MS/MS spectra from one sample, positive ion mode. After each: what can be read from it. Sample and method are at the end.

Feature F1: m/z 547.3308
intense [>40%]: 133.086 [C6H13O3+ from *CCOCCOCCO]
moderate [10-40%]: 177.112 [C8H17O4+ from *CCOCCOCCOCCO]	89.059 [C4H9O2+ from *CCOCCO]
faint [<10%]: 221.140 [C10H21O5+ from *CCOCCOCCOCCOCCO]	87.043 [C4H7O2+]	183.151	131.069 [C6H11O3+]	229.154	244.128	198.126	243.130	243.080	244.161	127.089	197.124	158.114	175.097	267.119	134.094	147.076	215.102	213.111	116.090	186.127	147.109	155.084	245.081	116.072
-> C24H50O13, seen as [M+H]+; assigned to dodecaethylene glycol, OCCOCCOCCOCCOCCOCCOCCOCCOCCOCCOCCOCCO. Observed at 3.2 min.
Candidates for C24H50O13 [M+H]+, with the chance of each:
- dodecaethylene glycol, OCCOCCOCCOCCOCCOCCOCCOCCOCCOCCOCCOCCO: 97%
- not listed: 3%

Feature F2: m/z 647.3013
intense [>40%]: 203.103	136.075 [C8H10NO+]
moderate [10-40%]: 282.145 [C13H20N3O4+]	211.108 [C10H15N2O3+]	137.079
faint [<10%]: 284.141	256.142	229.157	229.116	366.169	204.101 [C12H14NO2+]	244.128 [C10H18N3O4+]	217.118	189.121	230.113 [C9H16N3O4+]	185.091 [C8H13N2O3+]	314.166	197.131	395.188	159.087	183.113	233.129	344.143	119.046	367.169	215.141	285.134	399.155
-> Ion C30H43N6O10+, likely [M+H]+ of C30H42N6O10; structure open. Class: Polypeptides. Observed at 3.2 min.
Candidates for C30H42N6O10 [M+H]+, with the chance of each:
- CC(NC(=O)C(NC(=O)C1CCC(=O)N1)C(C)C)C(=O)NC(Cc1ccc(O)cc1)C(=O)N1CCCC1C(=O)NC(CO)C(=O)O (in silico): 17%
- not listed: 83%

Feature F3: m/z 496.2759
intense [>40%]: 183.149 [C10H19N2O+]	266.113 [C12H16N3O4+]
moderate [10-40%]: 351.204	183.077 [C8H11N2O3+]	184.151
faint [<10%]: 110.073	244.126	238.114 [C6H16N5O5+]	141.064	231.171 [C11H23N2O3+]	86.096 [C5H12N+]	127.090	226.115 [C5H16N5O5+]	240.173	267.114	352.203 [C21H26N3O2+]	154.089	211.147 [C16H19+]	169.060 [C7H9N2O3+]	244.163 [C11H22N3O3+]	120.079	199.113 [C14H15O+]	169.134 [C9H17N2O+]	155.079	228.104	130.052	147.078	230.114
-> Ion C23H38N5O7+, likely [M+H]+ of C23H37N5O7; structure open. Class: Polypeptides. Observed at 3.3 min.
Candidates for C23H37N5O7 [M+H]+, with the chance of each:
- CCC(C)C(NC(=O)C1CCCN1C(=O)CNC(=O)C1CCC(=O)N1)C(=O)NC(C(=O)O)C(C)C (in silico): 15%
- CC(C)CC(NC(=O)C1CCCN1C(=O)CNC(=O)C1CCC(=O)N1)C(=O)NC(C(=O)O)C(C)C (in silico): 4%
- not listed: 81%

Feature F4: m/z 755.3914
intense [>40%]: 229.155 [C11H21N2O3+]	440.250	212.103 [C9H14N3O3+]
moderate [10-40%]: 244.128	755.383	441.256	184.107 [C8H14N3O2+]	230.157	213.104	527.243	343.195
faint [<10%]: 309.152	423.219	316.148	442.252	510.218	230.112	553.329	326.169	195.073	482.225	183.149 [C10H19N2O+]	413.202	264.133	424.233	355.158	472.243	201.121
-> Ion C33H55N8O12+, likely [M+H]+ of C33H54N8O12; structure open. Observed at 3.3 min.

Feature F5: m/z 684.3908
intense [>40%]: 230.114	243.134	356.218
moderate [10-40%]: 455.285
faint [<10%]: 231.117	357.221	215.140 [C10H19N2O3+]	244.137	329.183	213.087	427.291	185.165 [C10H21N2O+]	342.201	456.291	684.394 [precursor]
-> Ion C31H54N7O10+, likely [M+H]+ of C31H53N7O10; structure open. Class: Carboxylic acids and derivatives. Observed at 3.2 min.

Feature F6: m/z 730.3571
intense [>40%]: 244.166 [C11H22N3O3+]	730.359 [precursor]
moderate [10-40%]: 340.133	217.133 [C13H17N2O+]	226.155 [C11H20N3O2+]	488.286	245.168
faint [<10%]: 147.113 [C6H15N2O2+]	129.102 [C6H13N2O+]	459.205	391.234	245.128 [C14H17N2O2+]	489.289	487.202	341.136	218.136
-> Ion C35H52N7O8S+, likely [M+H]+ of C35H51N7O8S; structure open. Observed at 3.4 min.
Candidates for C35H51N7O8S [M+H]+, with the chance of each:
- CSCCC(NC(=O)C1CCC(=O)N1)C(=O)N1CCCC1C(=O)NC(Cc1ccccc1)C(=O)N1CCCC1C(=O)NC(CCCCN)C(=O)O (in silico): 23%
- not listed: 77%

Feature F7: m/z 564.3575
intense [>40%]: 133.086 [C6H13O3+]	177.113 [C8H17O4+]
moderate [10-40%]: 89.060 [C4H9O2+]	229.155
faint [<10%]: 547.332 [C24H51O13+]	221.138 [C10H21O5+]	175.100	134.090	178.114	87.045 [C4H7O2+]	131.070 [C6H11O3+]	185.091	223.152	548.341	183.150	230.156	90.062	203.103	251.149	104.054	265.165 [C12H25O6+]	211.142
-> [M+NH4]+ of C24H50O13. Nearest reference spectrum dodecaethylene glycol, OCCOCCOCCOCCOCCOCCOCCOCCOCCOCCOCCOCCO; the fit is partial, so an isomer is as likely. Observed at 3.2 min.

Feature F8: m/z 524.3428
intense [>40%]: 169.134 [C9H17N2O+]	197.128 [C10H17N2O2+]
moderate [10-40%]: 185.165 [C10H21N2O+]	213.160 [C11H21N2O2+]	116.071 [C5H10NO2+]	310.213 [C16H28N3O3+]
faint [<10%]: 215.140 [C10H19N2O3+]	170.136	198.131	312.191	211.144 [C11H19N2O2+]	86.095 [C5H12N+]	214.165	183.150	229.154	186.168	311.219
-> Ion C26H46N5O6+, likely [M+H]+ of C26H45N5O6; structure open. Class: Polypeptides. Observed at 3.4 min.
Candidates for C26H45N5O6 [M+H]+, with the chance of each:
- CC(C)CC(NC(=O)C(N)C(C)C)C(=O)N1CCCC1C(=O)NC(C(=O)N1CCCC1C(=O)O)C(C)C: 45%
- CCC(C)C(NC(=O)C(N)C(C)C)C(=O)N1CCCC1C(=O)NC(C(=O)N1CCCC1C(=O)O)C(C)C (in silico): 5%
- not listed: 50%

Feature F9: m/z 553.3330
intense [>40%]: 229.155 [C11H21N2O3+]	326.207
moderate [10-40%]: 200.139 [C9H18N3O2+]	327.211	230.158
faint [<10%]: 228.134 [C10H18N3O3+]	195.113 [C10H15N2O2+]	141.101 [C7H13N2O+]	155.117	325.189 [C15H25N4O4+]	183.111	86.096 [C5H12N+]	110.072	201.144	126.055	326.165
-> Ion C26H45N6O7+, likely [M+H]+ of C26H44N6O7; structure open. Class: Polypeptides. Observed at 3.4 min.
Candidates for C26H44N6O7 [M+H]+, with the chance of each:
- CCC(C)C(NC(=O)C(N)CC(N)=O)C(=O)N1CCCC1C(=O)N1CCCC1C(=O)NC(CC(C)C)C(=O)O: 30%
- CCC(C)C(NC(=O)C1CCCN1C(=O)C1CCCN1C(=O)C(NC(=O)C(N)CC(N)=O)C(C)CC)C(=O)O (in silico): 8%
- not listed: 62%

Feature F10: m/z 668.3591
intense [>40%]: 229.155 [C11H21N2O3+]	212.103 [C9H14N3O3+]
moderate [10-40%]: 440.251	230.157
faint [<10%]: 201.124 [C9H17N2O3+]	184.110	343.198	213.105	167.082 [C8H11N2O2+]	195.077 [C9H11N2O3+]	441.253	326.172	309.148	423.224	229.120	264.136	292.129	183.149
-> Ion C30H50N7O10+, likely [M+H]+ of C30H49N7O10; structure open. Class: Peptidomimetics. Observed at 3.3 min.

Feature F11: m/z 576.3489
intense [>40%]: 223.156	211.144 [C11H19N2O2+]	251.150	183.149 [C10H19N2O+]
moderate [10-40%]: 110.070 [C5H8N3+]	326.206	178.133 [C10H16N3+]	229.154 [C11H21N2O3+]	224.159	252.153	212.146	116.069	184.151	461.285
faint [<10%]: 576.351 [precursor]	327.211	138.063	206.131	166.061 [C7H8N3O2+]	433.291	324.228	179.135	439.289	253.153	462.288	330.195	234.120
-> Ion C28H46N7O6+, likely [M+H]+ of C28H45N7O6; structure open. Observed at 3.2 min.
Candidates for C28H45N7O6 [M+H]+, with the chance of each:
- CC(C)CC(NC(=O)C1CCCN1C(=O)C(CC(C)C)NC(=O)C(N)Cc1cnc[nH]1)C(=O)N1CCCC1C(=O)O: 13%
- CCC(C)C(NC(=O)C1CCCN1C(=O)C(NC(=O)C(N)Cc1cnc[nH]1)C(C)CC)C(=O)N1CCCC1C(=O)O (in silico): 4%
- CCC(C)C(NC(=O)C(N)Cc1cnc[nH]1)C(=O)N1CCCC1C(=O)NC(CC(C)C)C(=O)N1CCCC1C(=O)O (in silico): 3%
- not listed: 80%

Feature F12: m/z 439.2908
intense [>40%]: 229.154 [C11H21N2O3+]	326.209
moderate [10-40%]: 183.148 [C10H19N2O+]	98.060 [C5H8NO+]
faint [<10%]: 230.157	195.112 [C10H15N2O2+]	126.058	327.208 [C20H27N2O2+]	211.144 [C11H19N2O2+]	86.095	130.052	184.152	217.129	283.152	84.080	211.104	129.103	168.065
-> Ion C22H39N4O5+, likely [M+H]+ of C22H38N4O5; structure open. Observed at 3.3 min.
Candidates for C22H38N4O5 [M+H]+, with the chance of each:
- CC(C)CC(N)C(=O)N1CCCC1C(=O)N1CCCC1C(=O)NC(CC(C)C)C(=O)O: 13%
- CCC(C)C(N)C(=O)N1CCCC1C(=O)N1CCCC1C(=O)NC(CC(C)C)C(=O)O (in silico): 6%
- CCC(C)C(N)C(=O)N1CCCC1C(=O)N1CCCC1C(=O)NC(C(=O)O)C(C)CC (in silico): 5%
- CCC(C)C(NC(=O)C1CCCN1C(=O)C1CCCN1C(=O)C(N)CC(C)C)C(=O)O (in silico): 4%
- not listed: 72%

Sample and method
Mass spectrometer: maXis
This injection: setting: bioreactor; time: 12 h; treatment: Leucochoic acid
Dataset: Bile Acid Bioreactor Samples
Keywords: Bile Acids
Repository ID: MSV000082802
